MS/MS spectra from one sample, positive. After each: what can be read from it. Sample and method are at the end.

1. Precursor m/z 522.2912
m=55.0549;h=156[C4H7+] m=67.0549;h=191[C5H7+] m=69.0707;h=232[C5H9+] m=79.0548;h=234[C6H7+] m=81.0706;h=355[C6H9+] m=85.0290;h=218[C4H5O2+] m=85.0653;h=248[C5H9O+] m=91.0546;h=204[C7H7+] m=93.0704;h=320[C7H9+] m=95.0861;h=487[C7H11+] m=105.0704;h=776[C8H9+] m=107.0859;h=431[C8H11+] m=109.1016;h=365[C8H13+] m=119.0859;h=724[C9H11+] m=121.1013;h=171[C9H13+] m=133.1016;h=759[C10H13+] m=135.1170;h=413[C10H15+] m=175.1484;h=1000[C13H19+]
Likely formula C24H40O11 ([M+NH4]+, ion C24H44NO11+). CE 27.5.

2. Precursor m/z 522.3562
m=60.0817;h=179[C3H10N+] m=71.0739;h=68 m=86.0971;h=525[C5H12N+] m=104.1075;h=1000[C5H14NO+] m=125.0001;h=293[C2H6O4P+] m=184.0736;h=948[C5H15NO4P+] m=504.3459;h=86[C26H51NO6P+ (H2O lost)] m=522.3564;h=281[precursor]
LPC 18:1, C26H52NO7P, [M+H]+; lysophosphatidylcholine by its class-specific fragments. Double-bond position and branching are not determined. CE 27.5.

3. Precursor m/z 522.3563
m=60.0817;h=57[C3H10N+] m=86.0971;h=316[C5H12N+] m=125.0002;h=246[C2H6O4P+] m=184.0735;h=1000[C5H15NO4P+]
[M+H]+ of LPC 18:1, C26H52NO7P (rule-based lipid annotation). CE 27.5.

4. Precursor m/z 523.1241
m=117.0337;h=47[C8H5O+] m=134.0366;h=58 m=155.0494;h=68[C11H7O+] m=165.0550;h=70[C9H9O3+] m=183.0443;h=63[C12H7O2+] m=211.0393;h=46[C13H7O3+] m=225.0551;h=53[C14H9O3+] m=239.0338;h=58 m=256.0370;h=117[C14H8O5+•] m=270.0525;h=83 m=271.0602;h=1000[C15H11O5+] m=285.0758;h=375[C16H13O5+] m=299.0553;h=442[C16H11O6+] m=300.0624;h=49 m=301.0704;h=103[C16H13O6+] m=479.1343;h=388[C26H23O9+ (CO2 lost)] m=505.1128;h=97[C27H21O10+ (H2O lost)] m=523.1240;h=783[precursor]
Best ion formula, uncertain: C27H23O11+. CE 27.5.

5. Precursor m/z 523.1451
m=69.0343;h=60[C4H5O+] m=81.0342;h=66[C5H5O+] m=85.0291;h=61[C4H5O2+] m=109.0290;h=45[C6H5O2+] m=127.0391;h=55[C6H7O3+] m=211.0756;h=201[C14H11O2+] m=229.0861;h=292[C14H13O3+] m=239.0704;h=116[C15H11O3+] m=242.0580;h=41 m=257.0810;h=839[C15H13O4+] m=275.0915;h=1000[C15H15O5+]
The ion is C24H27O13+. CE 27.5.

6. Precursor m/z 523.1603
m=153.0182;h=86[C7H5O4+] m=158.0728;h=71 m=186.0676;h=86 m=201.0910;h=98[C13H13O2+] m=214.0624;h=172[C13H10O3+•] m=242.0575;h=58 m=257.0809;h=138[C15H13O4+] m=270.0519;h=47 m=285.0758;h=883[C16H13O5+] m=313.0706;h=1000[C17H13O6+] m=315.0863;h=167[C17H15O6+] m=493.1493;h=62[C27H25O9+ (CH2O lost)] m=505.1497;h=411[C28H25O9+ (H2O lost)] m=523.1602;h=654[precursor]
The ion is C28H27O10+. CE 27.5.

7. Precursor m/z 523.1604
m=103.0546;h=40[C8H7+] m=153.0182;h=110[C7H5O4+] m=158.0728;h=77 m=161.0599;h=43[C10H9O2+] m=186.0678;h=79 m=191.0710;h=43[C11H11O3+] m=201.0913;h=99[C13H13O2+] m=214.0627;h=178[C13H10O3+•] m=242.0573;h=64 m=257.0810;h=138[C15H13O4+] m=270.0525;h=47 m=285.0759;h=958[C16H13O5+] m=297.0755;h=41[C17H13O5+] m=313.0707;h=1000[C17H13O6+] m=315.0864;h=194[C17H15O6+] m=493.1496;h=83[C27H25O9+ (CH2O lost)] m=505.1496;h=557[C28H25O9+ (H2O lost)] m=523.1606;h=638[precursor]
The ion is C28H27O10+. Class: Isoflavonoids. CE 27.5.

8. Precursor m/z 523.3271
m=55.0552;h=347[C4H7+] m=67.0551;h=456[C5H7+] m=69.0343;h=544[C4H5O+] m=69.0707;h=566[C5H9+] m=81.0342;h=505[C5H5O+] m=81.0706;h=948[C6H9+] m=85.0291;h=453[C4H5O2+] m=91.0549;h=315[C7H7+] m=93.0705;h=484[C7H9+] m=95.0861;h=1000[C7H11+] m=105.0704;h=379[C8H9+] m=107.0860;h=381[C8H11+] m=109.1016;h=522[C8H13+] m=119.0859;h=351[C9H11+] m=127.0392;h=468[C6H7O3+] m=133.1014;h=282[C10H13+] m=401.3052;h=331[C26H41O3+] m=523.3286;h=317[precursor]
The ion is C29H47O8+. Class: Prenol lipids. CE 27.5.

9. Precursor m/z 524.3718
m=60.0817;h=166[C3H10N+] m=71.0738;h=70 m=86.0971;h=485[C5H12N+] m=98.9848;h=42[H4O4P+] m=104.1075;h=1000[C5H14NO+] m=125.0001;h=280[C2H6O4P+] m=166.0866;h=67[C9H12NO2+] m=184.0735;h=948[C5H15NO4P+] m=506.3606;h=88[C26H53NO6P+ (H2O lost)] m=524.3716;h=273[precursor]
LPC 18:0, C26H54NO7P, [M+H]+; lysophosphatidylcholine by its class-specific fragments. Branching and the place of the chain on the backbone are not determined. CE 27.5.

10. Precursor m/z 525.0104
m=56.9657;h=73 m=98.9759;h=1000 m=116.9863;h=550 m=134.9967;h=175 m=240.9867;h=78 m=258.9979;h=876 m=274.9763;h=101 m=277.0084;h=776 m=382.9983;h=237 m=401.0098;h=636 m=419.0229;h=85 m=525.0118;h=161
No confident match or formula. CE 27.5.

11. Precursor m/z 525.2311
m=67.0551;h=21[C5H7+] m=81.0706;h=84[C6H9+] m=85.0292;h=22[C4H5O2+] m=85.0653;h=29[C5H9O+] m=93.0704;h=28[C7H9+] m=95.0860;h=53[C7H11+] m=105.0702;h=23[C8H9+] m=107.0859;h=23[C8H11+] m=259.1670;h=47[C15H24NaO2+] m=259.2061;h=25[C18H27O+] m=261.1827;h=98[C15H26NaO2+] m=277.1776;h=168[C15H26NaO3+] m=287.0373;h=98[C9H12NaO9+] m=289.0532;h=123[C9H14NaO9+] m=439.2309;h=44[C21H36NaO8+ (C3H2O3 lost)] m=481.2417;h=234[C23H38NaO9+ (CO2 lost)] m=507.2202;h=31[C24H36NaO10+ (H2O lost)] m=525.2310;h=1000[precursor]
Likely formula C24H38O11 ([M+Na]+, ion C24H38NaO11+). CE 27.5.

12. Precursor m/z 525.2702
m=67.0551;h=213[C5H7+] m=69.0343;h=349[C4H5O+] m=81.0342;h=221[C5H5O+] m=85.0291;h=277[C4H5O2+] m=85.0655;h=656[C5H9O+] m=95.0861;h=263[C7H11+] m=99.0810;h=826[C6H11O+] m=105.0704;h=261[C8H9+] m=109.0289;h=205[C6H5O2+] m=119.0858;h=302[C9H11+] m=121.1015;h=326[C9H13+] m=127.0392;h=269[C6H7O3+] m=133.1013;h=191[C10H13+] m=147.1169;h=341[C11H15+] m=165.1279;h=188[C11H17O+] m=166.0865;h=281 m=259.2059;h=1000[C18H27O+] m=525.2673;h=218[precursor]
The ion is C27H41O10+. CE 27.5.

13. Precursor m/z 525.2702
m=67.0551;h=217[C5H7+] m=69.0343;h=411[C4H5O+] m=81.0342;h=296[C5H5O+] m=81.0706;h=190[C6H9+] m=85.0291;h=365[C4H5O2+] m=85.0655;h=679[C5H9O+] m=95.0862;h=276[C7H11+] m=99.0810;h=867[C6H11O+] m=105.0704;h=248[C8H9+] m=109.0289;h=222[C6H5O2+] m=119.0859;h=368[C9H11+] m=121.1014;h=299[C9H13+] m=125.0964;h=209[C8H13O+] m=127.0392;h=295[C6H7O3+] m=147.1170;h=321[C11H15+] m=165.1278;h=185[C11H17O+] m=259.2058;h=1000[C18H27O+] m=525.2776;h=292
The ion is C27H41O10+. CE 27.5.

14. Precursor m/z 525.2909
m=69.0343;h=210[C4H5O+] m=69.0707;h=134[C5H9+] m=81.0705;h=116[C6H9+] m=85.0290;h=222[C4H5O2+] m=87.0446;h=118[C4H7O2+] m=91.0547;h=142[C7H7+] m=93.0705;h=132[C7H9+] m=95.0860;h=245[C7H11+] m=97.0288;h=199[C5H5O2+] m=99.0809;h=144[C6H11O+] m=107.0858;h=223[C8H11+] m=115.0392;h=200[C5H7O3+] m=121.1015;h=407[C9H13+] m=133.0495;h=156[C5H9O4+] m=156.1019;h=126 m=177.1639;h=1000[C13H21+] m=195.1742;h=366[C13H23O+] m=213.1856;h=210[C13H25O2+]
Likely formula C24H44O12 ([M+H]+, ion C24H45O12+). Class: Prenol lipids. CE 27.5.

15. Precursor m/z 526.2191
m=107.0735;h=91 m=122.0968;h=150[C8H12N+] m=146.0603;h=66[C9H8NO+] m=150.0916;h=1000[C9H12NO+] m=237.1022;h=69[C15H13N2O+] m=253.0976;h=69[C15H13N2O2+] m=265.0975;h=145[C16H13N2O2+] m=281.0925;h=72[C16H13N2O3+] m=293.0924;h=85[C17H13N2O3+] m=295.1074;h=111[C17H15N2O3+] m=321.0876;h=48[C18H13N2O4+] m=327.0977;h=92[C17H15N2O5+] m=339.0977;h=154[C18H15N2O5+] m=359.1241;h=72[C18H19N2O6+] m=371.1244;h=77[C19H19N2O6+] m=448.1873;h=156[C25H26N3O5+ (C2H6O3 lost)] m=476.1822;h=345[C26H26N3O6+ (CH6O2 lost)] m=508.2079;h=77[C27H30N3O7+ (H2O lost)]
Likely formula C27H31N3O8 ([M+H]+, ion C27H32N3O8+). CE 27.5.

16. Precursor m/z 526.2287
m=103.0547;h=68[C8H7+] m=120.0811;h=1000[C8H10N+] m=166.0865;h=492[C9H12NO2+]
The ion is C25H36NO11+. Class: Carboxylic acids and derivatives. CE 27.5.

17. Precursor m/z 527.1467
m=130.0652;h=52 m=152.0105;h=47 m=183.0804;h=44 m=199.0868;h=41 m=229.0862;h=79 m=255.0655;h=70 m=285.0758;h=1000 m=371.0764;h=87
Not annotated. CE 27.5.

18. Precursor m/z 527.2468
m=70.0658;h=39 m=81.0706;h=36[C6H9+] m=91.0548;h=33[C7H7+] m=93.0704;h=38[C7H9+] m=95.0860;h=31[C7H11+] m=99.0447;h=55[C5H7O2+] m=105.0705;h=36[C8H9+] m=107.0860;h=35[C8H11+] m=119.0861;h=38[C9H11+] m=133.1016;h=42[C10H13+] m=335.0952;h=670[C11H20NaO10+] m=527.2474;h=1000[precursor]
Likely formula C24H40O11 ([M+Na]+, ion C24H40NaO11+). CE 27.5.

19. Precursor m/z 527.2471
m=55.0550;h=19[C4H7+] m=81.0708;h=45[C6H9+] m=93.0704;h=25[C7H9+] m=95.0861;h=25[C7H11+] m=107.0860;h=27[C8H11+] m=135.1170;h=18[C10H15+] m=243.0473;h=46[C8H12NaO7+] m=245.0637;h=41[C8H14NaO7+] m=261.1821;h=30[C15H26NaO2+] m=263.1986;h=32[C15H28NaO2+] m=279.1940;h=85[C15H28NaO3+] m=287.0375;h=313[C9H12NaO9+] m=289.0531;h=432[C9H14NaO9+] m=441.2441;h=47 m=483.2578;h=157[C23H40NaO9+ (CO2 lost)] m=527.2466;h=1000[precursor]
Likely formula C24H40O11 ([M+Na]+, ion C24H40NaO11+). CE 27.5.

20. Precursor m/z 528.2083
m=69.0708;h=42[C5H9+] m=70.0660;h=88[C4H8N+] m=72.0817;h=51[C4H10N+] m=84.0815;h=54[C5H10N+] m=86.0972;h=69[C5H12N+] m=89.0391;h=74[C7H5+] m=112.0762;h=460[C6H10NO+] m=117.0339;h=238[C8H5O+] m=130.0865;h=326[C6H12NO2+] m=145.0286;h=544[C9H5O2+] m=149.0599;h=88[C9H9O2+] m=154.0863;h=45[C8H12NO2+] m=172.0970;h=438[C8H14NO3+] m=177.0548;h=1000[C10H9O3+] m=190.1075;h=317[C8H16NO4+] m=321.0967;h=57[C16H17O7+] m=339.1080;h=46[C16H19O8+]
Likely formula C24H33NO12 ([M+H]+, ion C24H34NO12+). CE 27.5.

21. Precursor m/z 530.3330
m=55.0551;h=224[C4H7+] m=67.0551;h=349[C5H7+] m=79.0550;h=364[C6H7+] m=81.0342;h=764[C5H5O+] m=81.0706;h=339[C6H9+] m=83.0499;h=276[C5H7O+] m=83.0862;h=268[C6H11+] m=85.0291;h=292[C4H5O2+] m=91.0548;h=463[C7H7+] m=93.0706;h=260[C7H9+] m=95.0498;h=354[C6H7O+] m=105.0703;h=309[C8H9+] m=119.0858;h=264[C9H11+] m=193.1224;h=787[C12H17O2+] m=211.1330;h=1000[C12H19O3+] m=267.1586;h=273[C15H23O4+] m=285.1697;h=844[C15H25O5+] m=495.2954;h=265[C27H43O8+ (H2O + NH3 lost)]
Likely formula C27H44O9 ([M+NH4]+, ion C27H48NO9+). CE 27.5.

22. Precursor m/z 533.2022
m=105.0705;h=73[C8H9+] m=107.0497;h=114[C7H7O+] m=137.0235;h=56[C7H5O3+] m=161.0599;h=71[C10H9O2+] m=167.0705;h=827[C9H11O3+] m=175.0756;h=180[C11H11O2+] m=187.0754;h=160[C12H11O2+] m=191.0704;h=76[C11H11O3+] m=199.0757;h=70[C13H11O2+] m=253.0497;h=108[C15H9O4+] m=270.0525;h=183[C15H10O5+•] m=281.1178;h=54[C18H17O3+] m=285.0760;h=1000[C16H13O5+] m=287.0552;h=54[C15H11O6+] m=309.1129;h=53[C19H17O4+] m=321.1126;h=85[C20H17O4+] m=341.1383;h=152[C20H21O5+] m=353.1378;h=86
The ion is C27H33O11+. CE 27.5.

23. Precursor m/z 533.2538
m=85.0292;h=80[C4H5O2+] m=91.0550;h=83[C7H7+] m=93.0704;h=66[C7H9+] m=117.0702;h=75[C9H9+] m=177.0548;h=283[C10H9O3+] m=177.0907;h=119[C11H13O2+] m=203.0704;h=1000[C12H11O3+] m=213.0911;h=69[C14H13O2+] m=241.0860;h=114[C15H13O3+] m=243.1016;h=167[C15H15O3+] m=247.1687;h=89[C16H23O2+] m=255.1375;h=78[C17H19O2+] m=269.0811;h=270[C16H13O4+] m=313.1810;h=117[C20H25O3+] m=379.1174;h=362[C22H19O6+] m=447.1809;h=177[C27H27O6+ (C5H10O lost)] m=515.2432;h=616[C32H35O6+ (H2O lost)] m=533.2562;h=93[precursor]
Best ion formula, uncertain: C32H37O7+. CE 27.5.

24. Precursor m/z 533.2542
m=69.0707;h=91[C5H9+] m=79.0549;h=79[C6H7+] m=81.0707;h=94[C6H9+] m=91.0549;h=123[C7H7+] m=93.0703;h=84[C7H9+] m=105.0703;h=89[C8H9+] m=119.0857;h=97[C9H11+] m=153.0914;h=216[C9H13O2+] m=177.0549;h=189[C10H9O3+] m=203.0705;h=1000[C12H11O3+] m=243.1018;h=309[C15H15O3+] m=255.1389;h=93[C17H19O2+] m=379.1180;h=110[C22H19O6+] m=397.1287;h=87[C22H21O7+] m=483.2174;h=128[C31H31O5+ (CH6O2 lost)] m=501.2278;h=256[C31H33O6+ (CH4O lost)] m=515.2438;h=208[C32H35O6+ (H2O lost)] m=533.2574;h=451[precursor]
Best ion formula, uncertain: C32H37O7+. CE 27.5.

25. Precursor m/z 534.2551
m=57.0344;h=75[C3H5O+] m=69.0343;h=263[C4H5O+] m=85.0291;h=181[C4H5O2+] m=87.0447;h=176[C4H7O2+] m=97.0290;h=177[C5H5O2+] m=105.0704;h=172[C8H9+] m=115.0394;h=207[C5H7O3+] m=133.0496;h=224[C5H9O4+] m=133.0649;h=315[C9H9O+] m=137.0599;h=184[C8H9O2+] m=150.0675;h=384[C9H10O2+•] m=165.0912;h=1000[C10H13O2+] m=223.1330;h=347[C13H19O3+]
Likely formula C24H36O12 ([M+NH4]+, ion C24H40NO12+). CE 27.5.

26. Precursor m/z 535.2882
m=67.0551;h=17[C5H7+] m=79.0550;h=14[C6H7+] m=81.0342;h=21[C5H5O+] m=81.0707;h=20[C6H9+] m=85.0291;h=23[C4H5O2+] m=91.0547;h=22[C7H7+] m=93.0705;h=13[C7H9+] m=95.0499;h=15[C6H7O+] m=95.0860;h=11[C7H11+] m=105.0702;h=20[C8H9+] m=119.0859;h=15[C9H11+] m=121.1019;h=11[C9H13+] m=131.0860;h=11[C10H11+] m=133.1014;h=11[C10H13+] m=251.1256;h=83[C12H20NaO4+] m=287.0556;h=15 m=307.1515;h=77[C15H24NaO5+] m=535.2883;h=1000[precursor]
Likely formula C27H44O9 ([M+Na]+, ion C27H44NaO9+). CE 27.5.

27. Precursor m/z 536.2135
m=55.0188;h=123[C3H3O+] m=69.0343;h=314[C4H5O+] m=79.0550;h=119[C6H7+] m=81.0343;h=318[C5H5O+] m=85.0291;h=918[C4H5O2+] m=87.0084;h=315[C3H3O3+] m=97.0290;h=335[C5H5O2+] m=99.0445;h=164[C5H7O2+] m=105.0188;h=276[C3H5O4+] m=107.0497;h=303[C7H7O+] m=109.0288;h=363[C6H5O2+] m=115.0547;h=118[C9H7+] m=117.0703;h=921[C9H9+] m=127.0393;h=598[C6H7O3+] m=145.0496;h=309[C6H9O4+] m=159.0290;h=230[C6H7O5+] m=167.0706;h=1000[C9H11O3+] m=504.2139;h=152
Likely formula C26H30O11 ([M+NH4]+, ion C26H34NO11+). CE 27.5.

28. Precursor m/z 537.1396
m=134.0364;h=47 m=155.0492;h=70[C11H7O+] m=165.0551;h=76[C9H9O3+] m=183.0440;h=61[C12H7O2+] m=193.0499;h=75[C10H9O4+] m=207.0654;h=60[C11H11O4+] m=211.0389;h=52[C13H7O3+] m=225.0545;h=74[C14H9O3+] m=239.0339;h=59 m=253.0496;h=72[C15H9O4+] m=256.0372;h=95[C14H8O5+•] m=256.0732;h=45 m=270.0525;h=133[C15H10O5+•] m=271.0603;h=755[C15H11O5+] m=285.0760;h=521[C16H13O5+] m=299.0552;h=375[C16H11O6+] m=505.1135;h=108[C27H21O10+ (CH4O lost)] m=537.1396;h=1000[precursor]
Likely formula C28H24O11 ([M+H]+, ion C28H25O11+). CE 27.5.

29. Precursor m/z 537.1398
m=107.0495;h=59[C7H7O+] m=153.0185;h=109[C7H5O4+] m=158.0728;h=90 m=186.0681;h=77 m=201.0914;h=105[C13H13O2+] m=214.0624;h=182[C13H10O3+•] m=256.0734;h=64 m=257.0811;h=138[C15H13O4+] m=270.0541;h=52 m=284.0679;h=122[C16H12O5+•] m=285.0760;h=884[C16H13O5+] m=297.0762;h=95[C17H13O5+] m=299.0918;h=668[C17H15O5+] m=313.0708;h=1000[C17H13O6+] m=315.0863;h=104[C17H15O6+] m=493.1500;h=473[C27H25O9+ (CO2 lost)] m=519.1293;h=104[C28H23O10+ (H2O lost)] m=537.1399;h=886[precursor]
Likely formula C28H24O11 ([M+H]+, ion C28H25O11+). CE 27.5.

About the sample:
Study organism: Amorpha fruticosa
MS platform: Q Exactive
Dataset: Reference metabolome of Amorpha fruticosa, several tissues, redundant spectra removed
